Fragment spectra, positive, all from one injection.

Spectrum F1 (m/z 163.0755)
- Top, > 50 %: 105.0335 [C7H5O+ (loss of C3H6O)]
- High, 15–50 %: 163.0755 [precursor]
- Mid, 4–15 %: 100.0244 107.0854 [C8H11+ (loss of C2O2)] 113.9636 121.1016
- Low, ≤ 4 %: 72.9376 81.0700 93.0698 106.0366
ID: Composition C10H11O2+; not identified further. RT 6.6 min.
Structure candidates, most likely first: 0.04 3-hydroxypropyl benzoate, O=C(OCCCO)c1ccccc1 as [M+H-H2O]+ | 0.04 Benzoylacetone, CC(=O)CC(=O)c1ccccc1 as [M+H]+ | 0.04 Allyl benzoate, C=CCOC(=O)c1ccccc1 as [M+H]+ | 0.88 other

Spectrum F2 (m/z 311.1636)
- Top, > 50 %: 265.1587 [C19H21O+ (loss of CH2O2)] 283.1691 [C19H23O2+ (loss of CO)]
- High, 15–50 %: 223.1121 [C16H15O+ (loss of C4H8O2)] 311.1649 [precursor]
- Mid, 4–15 %: 91.9137 225.1270 [C16H17O+ (loss of C4H6O2)] 253.0901 267.1741 [C19H23O+ (loss of CO2)] 284.1714 292.7329
ID: Composition C20H23O3+; not identified further. RT 6.4 min.

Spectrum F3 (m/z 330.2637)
- Top, > 50 %: 76.0396 [C2H6NO2+] 90.9765
- High, 15–50 %: 220.9355
- Mid, 4–15 %: 64.9779 81.0701 [C6H9+] 83.0858 [C6H11+] 121.1015 [C9H13+] 124.9532 135.1169 [C10H15+]
ID: C18H36NO4+; most likely C18H35NO4 as [M+H]+. No structure assigned. Class: Carboxylic acids and derivatives. RT 6.5 min.

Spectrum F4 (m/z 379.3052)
- Top, > 50 %: 89.0598 [C4H9O2+]
- High, 15–50 %: 57.0704 [C4H9+] 71.0858 [C5H11+] 85.1013 [C6H13+] 133.0862 [C6H13O3+]
- Mid, 4–15 %: 73.0652 [C4H9O+] 177.1122 [C8H17O4+]
- Low, ≤ 4 %: 55.9739 78.9674 168.1585
ID: Composition C20H43O6+; not identified further. Class: Organooxygen compounds. RT 6.3 min.

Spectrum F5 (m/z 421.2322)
- Top, > 50 %: 146.9818 [C2H5NaO4P+] 421.2327 [precursor]
- High, 15–50 %: 221.0556 [C6H15NaO5P+] 321.1436 [C12H27NaO6P+]
- Mid, 4–15 %: 203.0446 [C6H13NaO4P+]
- Low, ≤ 4 %: 80.9479 90.9767 124.9628 181.2062 216.9220
ID: C18H39NaO7P+; most likely C18H39O7P as [M+Na]+. No structure assigned. RT 6.5 min.
Structure candidates for C18H39O7P [M+Na]+, most likely first: 0.17 Tri(butoxyethyl)phosphate, CCCCOCCOP(=O)(OCCOCCCC)OCCOCCCC | 0.83 other

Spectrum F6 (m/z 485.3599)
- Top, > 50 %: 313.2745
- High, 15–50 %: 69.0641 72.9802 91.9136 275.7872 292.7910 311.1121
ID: No confident match or formula. RT 6.4 min.

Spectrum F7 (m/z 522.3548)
- Top, > 50 %: 104.1071 [C5H14NO+] 184.0735 [C5H15NO4P+]
- High, 15–50 %: 86.0966 [C5H12N+]
- Mid, 4–15 %: 60.0813 [C3H10N+] 125.0001 [C2H6O4P+] 522.3573 [precursor]
- Low, ≤ 4 %: 147.8796 394.9446 508.5878 520.4348
ID: Fragments are those of a lysophosphatidylcholine. Mass fits LPC 18:1, C26H52NO7P, as [M+H]+. Double-bond position and branching are not determined. RT 6.4 min.

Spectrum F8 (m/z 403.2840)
- Top, > 50 %: 151.0753 [C9H11O2+] 191.1067 [C12H15O2+]
- Mid, 4–15 %: 59.9383 152.0794 153.9975 186.8097 205.1223 [C13H17O2+] 340.3271
ID: Composition C25H39O4+; not identified further. RT 6.5 min.

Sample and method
Sample origin: Rattus norvegicus
Instrument: Q Exactive
Preparation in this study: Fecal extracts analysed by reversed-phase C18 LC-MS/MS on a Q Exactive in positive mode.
Material: feces
Treatment: control diet
Setting: chronic disruption of rhythms
Dataset: ONR Primary - Rat - fecal
